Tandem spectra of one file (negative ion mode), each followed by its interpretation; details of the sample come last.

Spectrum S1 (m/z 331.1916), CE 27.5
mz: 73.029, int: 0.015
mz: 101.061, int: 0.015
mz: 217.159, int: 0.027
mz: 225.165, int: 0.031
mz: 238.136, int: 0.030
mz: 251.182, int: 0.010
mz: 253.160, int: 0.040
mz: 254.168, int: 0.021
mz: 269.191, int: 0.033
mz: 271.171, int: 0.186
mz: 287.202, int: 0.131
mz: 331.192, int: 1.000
Composition C20H27O4-; not identified further.

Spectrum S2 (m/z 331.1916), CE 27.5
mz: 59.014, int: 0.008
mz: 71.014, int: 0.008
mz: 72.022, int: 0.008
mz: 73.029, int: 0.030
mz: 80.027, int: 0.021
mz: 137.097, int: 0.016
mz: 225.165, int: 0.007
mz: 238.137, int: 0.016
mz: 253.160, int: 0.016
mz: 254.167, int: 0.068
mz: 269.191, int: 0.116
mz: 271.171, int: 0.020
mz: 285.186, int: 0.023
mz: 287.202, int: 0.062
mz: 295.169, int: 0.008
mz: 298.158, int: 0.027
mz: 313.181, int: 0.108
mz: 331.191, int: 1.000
Composition C20H27O4-; not identified further.

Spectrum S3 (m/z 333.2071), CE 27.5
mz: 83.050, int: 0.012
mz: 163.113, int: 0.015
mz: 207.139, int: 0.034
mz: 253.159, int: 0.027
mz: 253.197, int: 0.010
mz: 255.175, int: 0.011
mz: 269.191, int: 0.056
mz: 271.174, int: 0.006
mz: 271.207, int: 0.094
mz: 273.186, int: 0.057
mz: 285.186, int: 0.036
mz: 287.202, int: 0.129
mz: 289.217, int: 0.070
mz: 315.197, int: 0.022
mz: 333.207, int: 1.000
Composition C20H29O4-; not identified further.

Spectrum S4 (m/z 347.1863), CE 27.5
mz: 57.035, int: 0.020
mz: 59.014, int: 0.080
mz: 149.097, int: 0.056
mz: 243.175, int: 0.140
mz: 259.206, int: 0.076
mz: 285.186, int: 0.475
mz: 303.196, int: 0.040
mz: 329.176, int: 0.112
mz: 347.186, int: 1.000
Likely formula C20H28O5 ([M-H]-, ion C20H27O5-).
Possible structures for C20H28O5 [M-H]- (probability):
  7% Gibberellin A53, C=C1CC23CC1(O)CCC2C1(C)CCCC(C)(C(=O)O)C1C3C(=O)O
  4% CC12C=CC3(CCC(C(C)(C)C(=O)O)C(C)(CC(=O)O)C3CC1=O)C2
  3% C=C1CC23CCC1(O)CC2C1(C)CCCC(C)(C(=O)O)C1C3C(=O)O
  86% none of these

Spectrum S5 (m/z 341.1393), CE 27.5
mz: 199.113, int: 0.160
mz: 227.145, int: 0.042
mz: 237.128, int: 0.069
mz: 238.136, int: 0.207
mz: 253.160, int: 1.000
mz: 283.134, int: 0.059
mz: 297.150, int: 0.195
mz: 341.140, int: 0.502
Likely formula C20H22O5 ([M-H]-, ion C20H21O5-).
Possible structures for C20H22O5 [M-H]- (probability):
  48% C=C(C)C1CCC2=CC(OC2=O)C(C(=C)C)c2cc(C(=O)O)c(o2)C1
  12% C=CC1(C)CCC2C34OC5OC(=O)C(C=C3C=C(C)OC(=O)C14)C52C
  3% CC(C)C1=CC2=C(C(=O)C1=O)C13CCCC(C)(C)C1C(OC3=O)C2=O
  37% none of these

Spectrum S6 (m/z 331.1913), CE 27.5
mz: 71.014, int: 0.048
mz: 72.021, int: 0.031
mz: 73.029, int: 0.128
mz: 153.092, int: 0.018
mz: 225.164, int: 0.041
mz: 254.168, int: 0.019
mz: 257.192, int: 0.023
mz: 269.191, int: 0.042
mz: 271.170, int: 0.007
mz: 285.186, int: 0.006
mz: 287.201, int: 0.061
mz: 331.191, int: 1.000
Composition C20H27O4-; not identified further.

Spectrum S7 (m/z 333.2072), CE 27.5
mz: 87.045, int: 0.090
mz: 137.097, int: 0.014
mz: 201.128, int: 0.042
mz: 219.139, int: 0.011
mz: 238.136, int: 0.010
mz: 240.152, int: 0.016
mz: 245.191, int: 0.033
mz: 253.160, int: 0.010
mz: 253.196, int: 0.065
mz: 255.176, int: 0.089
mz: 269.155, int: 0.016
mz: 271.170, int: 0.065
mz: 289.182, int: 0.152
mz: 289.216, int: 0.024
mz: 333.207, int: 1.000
Composition C20H29O4-; not identified further.

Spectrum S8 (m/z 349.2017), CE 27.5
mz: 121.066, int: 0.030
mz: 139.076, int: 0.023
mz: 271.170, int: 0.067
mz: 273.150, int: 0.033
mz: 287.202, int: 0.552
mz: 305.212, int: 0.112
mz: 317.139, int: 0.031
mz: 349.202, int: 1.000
Composition C20H29O5-; not identified further.

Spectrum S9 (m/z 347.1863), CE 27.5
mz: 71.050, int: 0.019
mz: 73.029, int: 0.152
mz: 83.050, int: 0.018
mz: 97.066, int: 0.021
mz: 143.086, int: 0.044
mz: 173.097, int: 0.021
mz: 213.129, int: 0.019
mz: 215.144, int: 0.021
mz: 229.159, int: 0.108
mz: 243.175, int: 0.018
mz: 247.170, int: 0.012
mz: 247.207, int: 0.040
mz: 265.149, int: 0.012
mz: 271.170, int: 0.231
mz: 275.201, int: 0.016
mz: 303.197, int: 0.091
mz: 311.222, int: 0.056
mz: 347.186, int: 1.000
Likely formula C20H28O5 ([M-H]-, ion C20H27O5-).
Possible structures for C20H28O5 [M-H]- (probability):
  15% COC(=O)CC1CCC2C3CC(=O)CC3(C)CCC2C12COC(=O)C2
  10% Gibberellin A14, C=C1CC23CC1CCC2C1(C)CCC(O)C(C)(C(=O)O)C1C3C(=O)O
  10% C=C1CC23CC1CCC2C1(CCCO)OC(=O)C(C)C1C3C(=O)OC
  65% none of these

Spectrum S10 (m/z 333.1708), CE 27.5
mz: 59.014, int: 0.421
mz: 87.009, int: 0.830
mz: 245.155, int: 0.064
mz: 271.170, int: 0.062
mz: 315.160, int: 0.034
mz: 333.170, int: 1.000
Likely formula C19H26O5 ([M-H]-, ion C19H25O5-).
Possible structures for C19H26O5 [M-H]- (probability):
  26% Cc1c(C=CC(O)CC(O)CC(=O)O)ccc2c1C(O)CC(C)C2
  9% CC1C=CC2=CCCC(OC=O)C2C1CCC1CC(O)CC(=O)O1
  4% CC1C=CC2CC(C(=O)O)CCC2C1C=CC1CC(O)CC(=O)O1 (in silico)
  3% CC1CCC2C(C=CC(C(=O)O)C2C=CC2CC(O)CC(=O)O2)C1 (in silico)
  58% none of these

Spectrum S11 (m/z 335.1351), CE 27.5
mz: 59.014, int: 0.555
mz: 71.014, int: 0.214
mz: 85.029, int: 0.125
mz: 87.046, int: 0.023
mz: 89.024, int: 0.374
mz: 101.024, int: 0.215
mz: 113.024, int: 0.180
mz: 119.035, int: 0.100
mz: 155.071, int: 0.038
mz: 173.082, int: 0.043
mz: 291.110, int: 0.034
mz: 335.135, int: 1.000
Likely formula C14H24O9 ([M-H]-, ion C14H23O9-).

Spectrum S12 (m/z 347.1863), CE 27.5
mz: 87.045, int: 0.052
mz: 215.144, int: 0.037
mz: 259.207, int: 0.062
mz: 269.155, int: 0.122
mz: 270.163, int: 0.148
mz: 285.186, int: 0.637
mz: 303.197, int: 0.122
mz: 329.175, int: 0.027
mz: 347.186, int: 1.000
Likely formula C20H28O5 ([M-H]-, ion C20H27O5-).

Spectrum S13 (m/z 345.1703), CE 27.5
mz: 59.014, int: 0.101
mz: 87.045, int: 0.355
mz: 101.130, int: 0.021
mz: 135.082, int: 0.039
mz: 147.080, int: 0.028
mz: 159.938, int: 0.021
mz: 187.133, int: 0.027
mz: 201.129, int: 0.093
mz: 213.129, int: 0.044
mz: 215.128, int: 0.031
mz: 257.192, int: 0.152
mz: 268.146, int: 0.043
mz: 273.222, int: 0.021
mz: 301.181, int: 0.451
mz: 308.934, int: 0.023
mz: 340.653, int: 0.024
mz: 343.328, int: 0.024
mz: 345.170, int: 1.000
Composition C20H25O5-; not identified further.

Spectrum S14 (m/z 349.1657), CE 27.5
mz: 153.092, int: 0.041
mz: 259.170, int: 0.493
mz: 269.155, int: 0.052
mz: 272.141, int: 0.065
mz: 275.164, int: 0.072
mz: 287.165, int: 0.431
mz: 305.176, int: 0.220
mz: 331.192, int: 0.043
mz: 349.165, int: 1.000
Likely formula C19H26O6 ([M-H]-, ion C19H25O6-).

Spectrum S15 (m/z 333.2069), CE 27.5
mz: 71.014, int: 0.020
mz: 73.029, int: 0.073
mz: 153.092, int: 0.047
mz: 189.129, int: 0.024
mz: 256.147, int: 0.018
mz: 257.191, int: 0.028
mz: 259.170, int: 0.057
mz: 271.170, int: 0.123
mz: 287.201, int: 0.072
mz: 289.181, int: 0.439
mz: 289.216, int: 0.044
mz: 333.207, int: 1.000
Composition C20H29O4-; not identified further.

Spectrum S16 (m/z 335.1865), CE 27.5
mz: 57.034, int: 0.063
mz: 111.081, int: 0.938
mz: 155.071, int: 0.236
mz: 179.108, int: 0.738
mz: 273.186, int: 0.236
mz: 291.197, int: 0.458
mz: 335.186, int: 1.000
Composition C19H27O5-; not identified further.

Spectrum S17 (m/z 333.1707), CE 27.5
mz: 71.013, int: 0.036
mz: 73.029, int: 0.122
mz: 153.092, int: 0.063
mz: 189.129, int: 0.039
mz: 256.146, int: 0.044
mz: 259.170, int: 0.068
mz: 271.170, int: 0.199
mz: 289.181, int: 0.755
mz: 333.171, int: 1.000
Likely formula C19H26O5 ([M-H]-, ion C19H25O5-).

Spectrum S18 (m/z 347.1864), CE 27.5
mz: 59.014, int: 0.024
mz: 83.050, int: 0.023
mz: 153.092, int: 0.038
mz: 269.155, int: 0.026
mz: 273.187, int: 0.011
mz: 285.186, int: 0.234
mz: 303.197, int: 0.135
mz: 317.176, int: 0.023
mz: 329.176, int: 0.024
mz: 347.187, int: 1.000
Likely formula C20H28O5 ([M-H]-, ion C20H27O5-).

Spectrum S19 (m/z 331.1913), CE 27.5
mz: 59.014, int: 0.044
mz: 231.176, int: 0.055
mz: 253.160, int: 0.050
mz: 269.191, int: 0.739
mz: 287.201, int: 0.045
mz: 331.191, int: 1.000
Composition C20H27O4-; not identified further.

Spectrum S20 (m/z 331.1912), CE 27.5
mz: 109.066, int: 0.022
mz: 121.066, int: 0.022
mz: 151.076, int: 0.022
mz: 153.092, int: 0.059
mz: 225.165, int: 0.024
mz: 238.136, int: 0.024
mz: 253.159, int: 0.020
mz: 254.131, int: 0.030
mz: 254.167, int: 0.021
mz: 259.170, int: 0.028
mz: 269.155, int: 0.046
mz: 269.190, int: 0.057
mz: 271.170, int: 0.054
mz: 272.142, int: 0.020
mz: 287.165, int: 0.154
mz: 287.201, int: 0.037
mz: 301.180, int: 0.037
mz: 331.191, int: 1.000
Composition C20H27O4-; not identified further.

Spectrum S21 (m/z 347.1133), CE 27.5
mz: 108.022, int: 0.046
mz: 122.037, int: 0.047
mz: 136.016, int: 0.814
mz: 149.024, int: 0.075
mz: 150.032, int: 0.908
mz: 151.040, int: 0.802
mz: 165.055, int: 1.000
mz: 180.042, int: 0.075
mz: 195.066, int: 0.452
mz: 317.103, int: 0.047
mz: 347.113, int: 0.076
Composition C18H19O7-; not identified further.

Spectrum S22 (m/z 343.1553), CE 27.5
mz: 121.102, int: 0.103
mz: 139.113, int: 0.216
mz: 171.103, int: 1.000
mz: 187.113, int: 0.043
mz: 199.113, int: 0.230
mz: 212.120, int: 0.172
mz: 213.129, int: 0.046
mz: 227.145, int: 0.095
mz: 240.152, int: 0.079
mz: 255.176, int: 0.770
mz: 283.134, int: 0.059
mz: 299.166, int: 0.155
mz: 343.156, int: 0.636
Likely formula C20H24O5 ([M-H]-, ion C20H23O5-).
Possible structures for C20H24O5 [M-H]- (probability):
  24% CC(C)c1cc2c(c(=O)oc1=O)C13CCCC(C)(C)C1CC2OC3=O
  21% CC1CCC2(C)C3(C)CCC2(OC3=O)C12CC(c1ccoc1)OC2=O
  6% C=CC1(C)C=C2C(=O)C3(O)OC(=O)C4(CCC5CC5C34C)C2(O)CC1
  3% Eriostoic acid, COc1c2c(c(CCC(=O)O)c3c1C=CC(C)(C)O3)OC(C)(C)C=C2
  46% none of these

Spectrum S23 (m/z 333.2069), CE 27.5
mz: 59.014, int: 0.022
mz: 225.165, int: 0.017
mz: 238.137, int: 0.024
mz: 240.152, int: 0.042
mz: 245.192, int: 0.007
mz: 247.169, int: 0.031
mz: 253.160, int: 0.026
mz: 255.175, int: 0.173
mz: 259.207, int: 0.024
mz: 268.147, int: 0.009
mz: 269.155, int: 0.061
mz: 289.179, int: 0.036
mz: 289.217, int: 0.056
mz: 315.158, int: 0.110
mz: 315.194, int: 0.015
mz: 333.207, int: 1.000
Composition C20H29O4-; not identified further.

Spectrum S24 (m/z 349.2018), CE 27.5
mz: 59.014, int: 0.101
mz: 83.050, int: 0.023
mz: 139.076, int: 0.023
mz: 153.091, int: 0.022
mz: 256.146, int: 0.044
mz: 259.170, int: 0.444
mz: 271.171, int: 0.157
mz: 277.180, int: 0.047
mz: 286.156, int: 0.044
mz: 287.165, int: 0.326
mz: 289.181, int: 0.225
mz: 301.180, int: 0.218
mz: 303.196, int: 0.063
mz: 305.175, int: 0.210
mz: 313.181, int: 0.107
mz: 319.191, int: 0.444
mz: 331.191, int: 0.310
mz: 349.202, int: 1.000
Composition C20H29O5-; not identified further.

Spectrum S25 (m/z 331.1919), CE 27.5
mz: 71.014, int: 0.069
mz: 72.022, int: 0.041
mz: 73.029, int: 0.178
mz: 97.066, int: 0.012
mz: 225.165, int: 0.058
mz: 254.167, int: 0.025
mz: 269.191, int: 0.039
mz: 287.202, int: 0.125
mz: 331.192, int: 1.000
Composition C20H27O4-; not identified further.

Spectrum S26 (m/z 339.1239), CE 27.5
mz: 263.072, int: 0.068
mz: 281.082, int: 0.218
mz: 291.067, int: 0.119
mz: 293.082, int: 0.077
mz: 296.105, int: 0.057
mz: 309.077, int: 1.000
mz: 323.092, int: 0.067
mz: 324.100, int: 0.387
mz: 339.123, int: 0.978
Likely formula C20H20O5 ([M-H]-, ion C20H19O5-).

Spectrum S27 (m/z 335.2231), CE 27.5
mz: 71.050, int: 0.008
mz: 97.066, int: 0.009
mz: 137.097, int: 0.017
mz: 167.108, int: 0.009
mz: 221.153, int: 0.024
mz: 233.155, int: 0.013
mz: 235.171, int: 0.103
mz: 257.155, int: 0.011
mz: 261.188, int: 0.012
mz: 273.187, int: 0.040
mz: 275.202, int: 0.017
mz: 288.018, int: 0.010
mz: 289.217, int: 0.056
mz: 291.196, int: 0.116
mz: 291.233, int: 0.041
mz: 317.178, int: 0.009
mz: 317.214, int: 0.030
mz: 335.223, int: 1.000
Composition C20H31O4-; not identified further.

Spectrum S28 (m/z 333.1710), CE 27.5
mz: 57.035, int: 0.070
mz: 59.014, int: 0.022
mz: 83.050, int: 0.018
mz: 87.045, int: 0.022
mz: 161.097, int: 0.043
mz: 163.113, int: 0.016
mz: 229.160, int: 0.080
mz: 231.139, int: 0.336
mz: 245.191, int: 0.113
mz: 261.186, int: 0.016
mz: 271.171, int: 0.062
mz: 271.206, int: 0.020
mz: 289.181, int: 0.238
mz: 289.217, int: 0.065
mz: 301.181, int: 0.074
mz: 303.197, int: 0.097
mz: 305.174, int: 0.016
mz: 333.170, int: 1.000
Likely formula C19H26O5 ([M-H]-, ion C19H25O5-).
Possible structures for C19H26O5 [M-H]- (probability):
  36% gibberellin A10, CC1(O)CC23CC1CCC2C12CCCC(C)(C(=O)O1)C2C3C(=O)O
  4% Spiroindicumide A, CC(=O)CC1=C(C)C(=O)C(C)(CC=C(C)C)C2(C1)CC(O)C(=O)O2
  60% none of these

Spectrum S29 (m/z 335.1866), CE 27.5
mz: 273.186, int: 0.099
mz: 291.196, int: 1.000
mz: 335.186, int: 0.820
Likely formula C19H28O5 ([M-H]-, ion C19H27O5-).

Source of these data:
Species named by the depositors: Oryza sativa
MS platform: Q Exactive
Dataset: Reference metabolome of Oryza sativa, several tissues, redundant spectra removed
